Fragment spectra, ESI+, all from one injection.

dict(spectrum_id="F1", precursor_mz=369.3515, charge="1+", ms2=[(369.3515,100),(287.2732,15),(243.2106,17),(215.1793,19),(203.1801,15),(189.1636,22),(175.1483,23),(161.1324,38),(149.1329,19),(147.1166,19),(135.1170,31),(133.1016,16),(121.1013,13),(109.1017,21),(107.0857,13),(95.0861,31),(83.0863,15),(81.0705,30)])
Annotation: Ion formula C27H45+; adduct and structure open. Class: Steroids and steroid derivatives. Estimated probability 1.00. Observed at 479 s.
Assigned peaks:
m/z 81.0705 C6H9+
m/z 83.0863 C6H11+
m/z 95.0861 C7H11+
m/z 107.0857 C8H11+
m/z 109.1017 C8H13+
m/z 133.1016 C10H13+
m/z 135.1170 C10H15+
m/z 147.1166 C11H15+
m/z 149.1329 C11H17+
m/z 161.1324 C12H17+
m/z 175.1483 C13H19+
m/z 189.1636 C14H21+
m/z 203.1801 C15H23+
m/z 215.1793 C16H23+
m/z 243.2106 C18H27+
m/z 287.2732 C21H35+ loss of C6H10
m/z 369.3515 C27H45+ (precursor)

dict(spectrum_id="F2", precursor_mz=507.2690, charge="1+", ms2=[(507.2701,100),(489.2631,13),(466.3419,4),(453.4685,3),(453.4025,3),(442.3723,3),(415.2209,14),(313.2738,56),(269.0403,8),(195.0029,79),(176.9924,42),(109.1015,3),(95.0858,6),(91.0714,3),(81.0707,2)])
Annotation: [M+Na]+ of LPG 16:0, C22H45O9P. Estimated probability 0.92. Observed at 482 s.
Assigned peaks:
m/z 95.0858 C7H11+
m/z 176.9924 C3H7NaO5P+
m/z 195.0029 C3H9NaO6P+
m/z 269.0403 C6H15NaO8P+
m/z 313.2738 C19H37O3+
m/z 507.2701 C22H45NaO9P+ (precursor)

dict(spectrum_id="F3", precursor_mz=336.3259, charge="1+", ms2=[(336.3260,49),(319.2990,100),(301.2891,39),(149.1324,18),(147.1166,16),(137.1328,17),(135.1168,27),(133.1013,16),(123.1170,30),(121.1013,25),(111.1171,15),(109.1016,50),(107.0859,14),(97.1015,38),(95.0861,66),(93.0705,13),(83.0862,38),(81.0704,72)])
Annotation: Likely formula C22H41NO ([M+H]+, ion C22H42NO+). Estimated probability 0.95. Observed at 474 s.
Assigned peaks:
m/z 81.0704 C6H9+
m/z 83.0862 C6H11+
m/z 93.0705 C7H9+
m/z 95.0861 C7H11+
m/z 97.1015 C7H13+
m/z 107.0859 C8H11+
m/z 109.1016 C8H13+
m/z 111.1171 C8H15+
m/z 123.1170 C9H15+
m/z 133.1013 C10H13+
m/z 135.1168 C10H15+
m/z 137.1328 C10H17+
m/z 147.1166 C11H15+
m/z 149.1324 C11H17+
m/z 301.2891 C22H37+ loss of H2O + NH3
m/z 319.2990 C22H39O+ loss of NH3
m/z 336.3260 C22H42NO+ (precursor)

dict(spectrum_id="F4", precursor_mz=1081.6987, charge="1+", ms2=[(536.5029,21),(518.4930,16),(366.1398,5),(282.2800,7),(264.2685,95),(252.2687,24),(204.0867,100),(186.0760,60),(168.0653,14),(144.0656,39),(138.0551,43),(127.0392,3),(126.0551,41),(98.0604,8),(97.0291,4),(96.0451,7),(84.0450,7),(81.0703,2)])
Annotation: Ion formula C54H101N2O19+; adduct and structure open. Class: Sphingolipids. Estimated probability 0.96. Observed at 477 s.
Assigned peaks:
m/z 84.0450 C4H6NO+
m/z 96.0451 C5H6NO+
m/z 98.0604 C5H8NO+
m/z 126.0551 C6H8NO2+
m/z 138.0551 C7H8NO2+
m/z 144.0656 C6H10NO3+
m/z 168.0653 C8H10NO3+
m/z 186.0760 C8H12NO4+
m/z 204.0867 C8H14NO5+
m/z 252.2687 C17H34N+
m/z 264.2685 C18H34N+
m/z 282.2800 C18H36NO+
m/z 366.1398 C14H24NO10+
m/z 518.4930 C34H64NO2+

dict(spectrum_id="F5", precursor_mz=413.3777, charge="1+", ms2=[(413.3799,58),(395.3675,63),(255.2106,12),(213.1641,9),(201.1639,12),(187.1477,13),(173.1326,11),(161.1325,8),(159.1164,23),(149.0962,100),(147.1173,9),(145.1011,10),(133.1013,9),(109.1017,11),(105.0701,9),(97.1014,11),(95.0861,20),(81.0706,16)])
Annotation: Ion formula C29H49O+; adduct and structure open. Class: Steroids and steroid derivatives. Estimated probability 0.99. Observed at 469 s.
Assigned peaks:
m/z 81.0706 C6H9+
m/z 95.0861 C7H11+
m/z 97.1014 C7H13+
m/z 105.0701 C8H9+
m/z 109.1017 C8H13+
m/z 133.1013 C10H13+
m/z 145.1011 C11H13+
m/z 147.1173 C11H15+
m/z 149.0962 C10H13O+
m/z 159.1164 C12H15+
m/z 161.1325 C12H17+
m/z 173.1326 C13H17+
m/z 187.1477 C14H19+
m/z 201.1639 C15H21+
m/z 213.1641 C16H21+
m/z 255.2106 C19H27+
m/z 395.3675 C29H47+ loss of H2O
m/z 413.3799 C29H49O+ (precursor)
Possible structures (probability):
CCC(CCC(C)C1CCC2C3C(O)C(O)C4CC(O)CCC4(C)C3CCC12C)C(C)C as [M+H-2H2O]+ (in silico) (0.06)
CC(C)CCCC(C)C1CCC2C3=CC=C4C(C)(C)C(O)CCC4(C)C3CCC21C as [M+H]+ (0.05)
CCC(CCC(C)C1CCC2C3CC(O)C4(O)CC(O)CCC4(C)C3CCC12C)C(C)C as [M+H-2H2O]+ (0.04)
something else (0.85)

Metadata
Species: Mus musculus
MS platform: Q Exactive
Preparation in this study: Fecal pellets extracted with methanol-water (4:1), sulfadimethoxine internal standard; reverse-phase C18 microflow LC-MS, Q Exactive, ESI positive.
Health: healthy
Material: feces
Treatment: iron-supplemented diet (0.6% Fe)
Diet phase: returned to normal diet
Extract: methanol-water (4:1)
Method: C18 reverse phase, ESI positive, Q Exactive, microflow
Time: day 96
Project: 09182020 Mouse diet study microflow
